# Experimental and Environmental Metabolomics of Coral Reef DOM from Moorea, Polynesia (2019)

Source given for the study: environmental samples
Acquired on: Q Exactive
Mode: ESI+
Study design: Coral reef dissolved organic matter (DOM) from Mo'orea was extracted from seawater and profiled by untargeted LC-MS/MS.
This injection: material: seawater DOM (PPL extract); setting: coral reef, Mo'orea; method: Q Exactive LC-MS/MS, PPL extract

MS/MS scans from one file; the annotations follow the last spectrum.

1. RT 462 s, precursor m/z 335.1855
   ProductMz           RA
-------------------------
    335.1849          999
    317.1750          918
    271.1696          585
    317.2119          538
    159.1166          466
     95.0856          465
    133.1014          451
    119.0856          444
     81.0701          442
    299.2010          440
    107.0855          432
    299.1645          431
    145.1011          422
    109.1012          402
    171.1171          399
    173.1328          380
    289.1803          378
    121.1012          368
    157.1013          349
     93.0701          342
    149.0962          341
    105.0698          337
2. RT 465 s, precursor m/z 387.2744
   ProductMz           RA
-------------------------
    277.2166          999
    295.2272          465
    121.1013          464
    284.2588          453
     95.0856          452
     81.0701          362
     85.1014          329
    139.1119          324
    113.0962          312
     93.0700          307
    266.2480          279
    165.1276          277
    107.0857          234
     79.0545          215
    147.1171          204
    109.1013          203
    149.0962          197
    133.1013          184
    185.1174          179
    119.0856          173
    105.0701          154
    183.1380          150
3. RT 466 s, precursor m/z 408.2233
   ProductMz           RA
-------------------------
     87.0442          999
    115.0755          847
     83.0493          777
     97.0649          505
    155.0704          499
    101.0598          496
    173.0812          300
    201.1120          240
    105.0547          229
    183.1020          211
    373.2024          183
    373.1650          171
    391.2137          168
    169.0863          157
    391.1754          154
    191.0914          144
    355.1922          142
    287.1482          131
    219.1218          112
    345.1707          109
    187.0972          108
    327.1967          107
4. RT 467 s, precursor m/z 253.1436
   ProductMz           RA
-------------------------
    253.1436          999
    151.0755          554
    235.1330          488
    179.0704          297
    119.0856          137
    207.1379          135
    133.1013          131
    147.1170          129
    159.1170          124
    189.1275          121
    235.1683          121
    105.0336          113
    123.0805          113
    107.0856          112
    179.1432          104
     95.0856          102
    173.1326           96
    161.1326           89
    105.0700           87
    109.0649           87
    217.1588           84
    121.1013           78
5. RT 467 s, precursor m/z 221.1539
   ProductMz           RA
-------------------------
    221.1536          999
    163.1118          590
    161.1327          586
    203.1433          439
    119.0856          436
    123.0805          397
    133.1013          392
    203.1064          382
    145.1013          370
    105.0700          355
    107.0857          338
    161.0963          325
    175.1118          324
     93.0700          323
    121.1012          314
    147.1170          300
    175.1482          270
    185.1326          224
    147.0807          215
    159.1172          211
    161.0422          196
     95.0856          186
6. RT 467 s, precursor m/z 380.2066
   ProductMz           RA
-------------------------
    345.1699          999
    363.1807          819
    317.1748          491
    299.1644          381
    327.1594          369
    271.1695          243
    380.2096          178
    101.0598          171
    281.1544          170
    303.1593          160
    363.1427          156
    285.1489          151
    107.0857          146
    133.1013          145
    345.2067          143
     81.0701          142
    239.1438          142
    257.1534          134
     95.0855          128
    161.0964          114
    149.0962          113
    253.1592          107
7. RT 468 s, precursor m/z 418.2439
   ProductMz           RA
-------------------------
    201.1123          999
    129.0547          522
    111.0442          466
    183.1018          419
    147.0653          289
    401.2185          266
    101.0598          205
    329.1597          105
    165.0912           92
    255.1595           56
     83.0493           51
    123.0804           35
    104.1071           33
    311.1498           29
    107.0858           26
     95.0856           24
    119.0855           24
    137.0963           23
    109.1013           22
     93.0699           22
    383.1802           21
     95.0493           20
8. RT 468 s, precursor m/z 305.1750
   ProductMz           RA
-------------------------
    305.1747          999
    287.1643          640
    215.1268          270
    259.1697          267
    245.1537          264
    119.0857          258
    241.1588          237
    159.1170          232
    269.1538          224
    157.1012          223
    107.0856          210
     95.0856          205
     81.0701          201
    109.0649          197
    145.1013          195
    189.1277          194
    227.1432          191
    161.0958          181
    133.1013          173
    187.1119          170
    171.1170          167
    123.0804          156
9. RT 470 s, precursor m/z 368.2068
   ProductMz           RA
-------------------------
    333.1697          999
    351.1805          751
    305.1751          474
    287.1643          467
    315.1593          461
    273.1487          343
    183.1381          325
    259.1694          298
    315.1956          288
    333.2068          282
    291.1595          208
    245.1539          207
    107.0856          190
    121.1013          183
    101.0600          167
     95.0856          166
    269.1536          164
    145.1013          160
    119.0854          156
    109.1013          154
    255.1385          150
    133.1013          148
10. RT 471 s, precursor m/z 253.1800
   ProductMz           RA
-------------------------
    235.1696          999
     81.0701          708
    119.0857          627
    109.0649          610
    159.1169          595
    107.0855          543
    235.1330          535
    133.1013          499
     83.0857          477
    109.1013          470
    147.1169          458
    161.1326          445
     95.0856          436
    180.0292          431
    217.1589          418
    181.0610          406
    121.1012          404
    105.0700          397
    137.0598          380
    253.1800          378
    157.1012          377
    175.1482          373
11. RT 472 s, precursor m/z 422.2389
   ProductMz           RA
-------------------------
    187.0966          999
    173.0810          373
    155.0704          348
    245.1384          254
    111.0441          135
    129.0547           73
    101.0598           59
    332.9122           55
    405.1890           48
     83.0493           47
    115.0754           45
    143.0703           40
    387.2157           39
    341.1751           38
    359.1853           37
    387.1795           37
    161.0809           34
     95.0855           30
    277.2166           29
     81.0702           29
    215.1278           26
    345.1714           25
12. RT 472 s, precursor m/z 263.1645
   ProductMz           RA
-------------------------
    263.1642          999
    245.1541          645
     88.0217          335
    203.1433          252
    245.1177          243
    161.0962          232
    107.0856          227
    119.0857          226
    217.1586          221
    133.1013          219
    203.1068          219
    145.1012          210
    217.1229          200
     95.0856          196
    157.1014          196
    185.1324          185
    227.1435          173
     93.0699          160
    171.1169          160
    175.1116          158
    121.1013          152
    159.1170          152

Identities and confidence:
1 (335.1855): The ion is C19H27O5+.
Fragment ions: 81.0701 C6H9+; 93.0701 C7H9+; 95.0856 C7H11+; 105.0698 C8H9+; 107.0855 C8H11+; 109.1012 C8H13+; 119.0856 C9H11+; 121.1012 C9H13+; 133.1014 C10H13+; 145.1011 C11H13+; 149.0962 C10H13O+; 157.1013 C12H13+; 159.1166 C12H15+; 171.1171 C13H15+; 173.1328 C13H17+; 271.1696 C18H23O2+; 289.1803 C18H25O3+; 299.1645 C19H23O3+; 317.1750 C19H25O4+; 335.1849 C19H27O5+ precursor
2 (387.2744): The ion is C21H39O6+.
Fragment ions: 79.0545 C6H7+; 81.0701 C6H9+; 85.1014 C6H13+; 93.0700 C7H9+; 95.0856 C7H11+; 105.0701 C8H9+; 107.0857 C8H11+; 109.1013 C8H13+; 113.0962 C7H13O+; 119.0856 C9H11+; 121.1013 C9H13+; 133.1013 C10H13+; 139.1119 C9H15O+; 147.1171 C11H15+; 149.0962 C10H13O+; 165.1276 C11H17O+; 183.1380 C11H19O2+; 185.1174 C10H17O3+; 277.2166 C18H29O2+; 295.2272 C18H31O3+
3 (408.2233): Ion C18H34NO9+, likely [M+NH4]+ of C18H30O9; structure open. Likely class: Carboxylic acids and derivatives.
Fragment ions: 83.0493 C5H7O+; 87.0442 C4H7O2+; 97.0649 C6H9O+; 101.0598 C5H9O2+; 105.0547 C4H9O3+; 115.0755 C6H11O2+; 155.0704 C8H11O3+; 169.0863 C9H13O3+; 173.0812 C8H13O4+; 183.1020 C10H15O3+; 187.0972 C9H15O4+; 191.0914 C8H15O5+; 201.1120 C10H17O4+; 287.1482 C14H23O6+
4 (253.1436): Ion C14H21O4+, likely [M+H]+ of C14H20O4; structure open.
Fragment ions: 95.0856 C7H11+; 105.0336 C7H5O+; 105.0700 C8H9+; 107.0856 C8H11+; 109.0649 C7H9O+; 119.0856 C9H11+; 121.1013 C9H13+; 123.0805 C8H11O+; 133.1013 C10H13+; 147.1170 C11H15+; 151.0755 C9H11O2+; 159.1170 C12H15+; 161.1326 C12H17+; 173.1326 C13H17+; 179.0704 C10H11O3+; 179.1432 C12H19O+; 189.1275 C13H17O+; 207.1379 C13H19O2+; 235.1330 C14H19O3+; 253.1436 C14H21O4+ precursor
5 (221.1539): The ion is C14H21O2+.
Fragment ions: 93.0700 C7H9+; 95.0856 C7H11+; 105.0700 C8H9+; 107.0857 C8H11+; 119.0856 C9H11+; 121.1012 C9H13+; 123.0805 C8H11O+; 133.1013 C10H13+; 145.1013 C11H13+; 147.0807 C10H11O+; 147.1170 C11H15+; 159.1172 C12H15+; 161.0963 C11H13O+; 161.1327 C12H17+; 163.1118 C11H15O+; 175.1118 C12H15O+; 175.1482 C13H19+; 185.1326 C14H17+; 203.1433 C14H19O+; 221.1536 C14H21O2+ precursor
6 (380.2066): Ion C20H30NO6+, likely [M+NH4]+ of C20H26O6; structure open.
Fragment ions: 81.0701 C6H9+; 95.0855 C7H11+; 101.0598 C5H9O2+; 107.0857 C8H11+; 133.1013 C10H13+; 149.0962 C10H13O+; 161.0964 C11H13O+; 239.1438 C17H19O+; 253.1592 C18H21O+; 257.1534 C17H21O2+; 271.1695 C18H23O2+; 281.1544 C19H21O2+; 285.1489 C18H21O3+; 299.1644 C19H23O3+; 303.1593 C18H23O4+; 317.1748 C19H25O4+; 327.1594 C20H23O4+; 345.1699 C20H25O5+; 363.1807 C20H27O6+; 380.2096 C20H30NO6+ precursor
7 (418.2439): The ion is C20H36NO8+.
Fragment ions: 83.0493 C5H7O+; 101.0598 C5H9O2+; 111.0442 C6H7O2+; 129.0547 C6H9O3+; 147.0653 C6H11O4+; 165.0912 C10H13O2+; 183.1018 C10H15O3+; 201.1123 C10H17O4+; 255.1595 C14H23O4+; 329.1597 C16H25O7+; 401.2185 C20H33O8+
8 (305.1750): The ion is C18H25O4+.
Fragment ions: 81.0701 C6H9+; 95.0856 C7H11+; 107.0856 C8H11+; 109.0649 C7H9O+; 119.0857 C9H11+; 123.0804 C8H11O+; 133.1013 C10H13+; 145.1013 C11H13+; 157.1012 C12H13+; 159.1170 C12H15+; 161.0958 C11H13O+; 171.1170 C13H15+; 187.1119 C13H15O+; 189.1277 C13H17O+; 227.1432 C16H19O+; 241.1588 C17H21O+; 245.1537 C16H21O2+; 259.1697 C17H23O2+; 269.1538 C18H21O2+; 287.1643 C18H23O3+; 305.1747 C18H25O4+ precursor
Ranked candidates for C18H24O4 [M+H]+: C=C1CCC(C2CC(=O)OC2=O)C(=O)CCC2C1CC2(C)C (7%); CC1=CC(=O)C(C)(CCC(=O)O)C2C3CC4CC12CC4(C)O3 (4%); something else (89%)
9 (368.2068): The ion is C19H30NO6+.
Fragment ions: 95.0856 C7H11+; 101.0600 C5H9O2+; 107.0856 C8H11+; 109.1013 C8H13+; 119.0854 C9H11+; 121.1013 C9H13+; 133.1013 C10H13+; 145.1013 C11H13+; 183.1381 C11H19O2+; 245.1539 C16H21O2+; 255.1385 C17H19O2+; 259.1694 C17H23O2+; 269.1536 C18H21O2+; 273.1487 C17H21O3+; 287.1643 C18H23O3+; 291.1595 C17H23O4+; 305.1751 C18H25O4+; 315.1593 C19H23O4+; 333.1697 C19H25O5+; 351.1805 C19H27O6+
10 (253.1800): Ion C15H25O3+, likely [M+H]+ of C15H24O3; structure open.
Fragment ions: 81.0701 C6H9+; 83.0857 C6H11+; 95.0856 C7H11+; 105.0700 C8H9+; 107.0855 C8H11+; 109.0649 C7H9O+; 109.1013 C8H13+; 119.0857 C9H11+; 121.1012 C9H13+; 133.1013 C10H13+; 137.0598 C8H9O2+; 147.1169 C11H15+; 157.1012 C12H13+; 159.1169 C12H15+; 161.1326 C12H17+; 175.1482 C13H19+; 217.1589 C15H21O+; 235.1696 C15H23O2+; 253.1800 C15H25O3+ precursor
11 (422.2389): Ion C19H36NO9+, likely [M+NH4]+ of C19H32O9; structure open.
Fragment ions: 83.0493 C5H7O+; 101.0598 C5H9O2+; 111.0441 C6H7O2+; 115.0754 C6H11O2+; 129.0547 C6H9O3+; 143.0703 C7H11O3+; 155.0704 C8H11O3+; 173.0810 C8H13O4+; 187.0966 C9H15O4+; 245.1384 C12H21O5+
12 (263.1645): The ion is C16H23O3+.
Fragment ions: 93.0699 C7H9+; 95.0856 C7H11+; 107.0856 C8H11+; 119.0857 C9H11+; 121.1013 C9H13+; 133.1013 C10H13+; 145.1012 C11H13+; 157.1014 C12H13+; 159.1170 C12H15+; 161.0962 C11H13O+; 171.1169 C13H15+; 175.1116 C12H15O+; 185.1324 C14H17+; 203.1068 C13H15O2+; 203.1433 C14H19O+; 217.1229 C14H17O2+; 217.1586 C15H21O+; 227.1435 C16H19O+; 245.1541 C16H21O2+; 263.1642 C16H23O3+ precursor
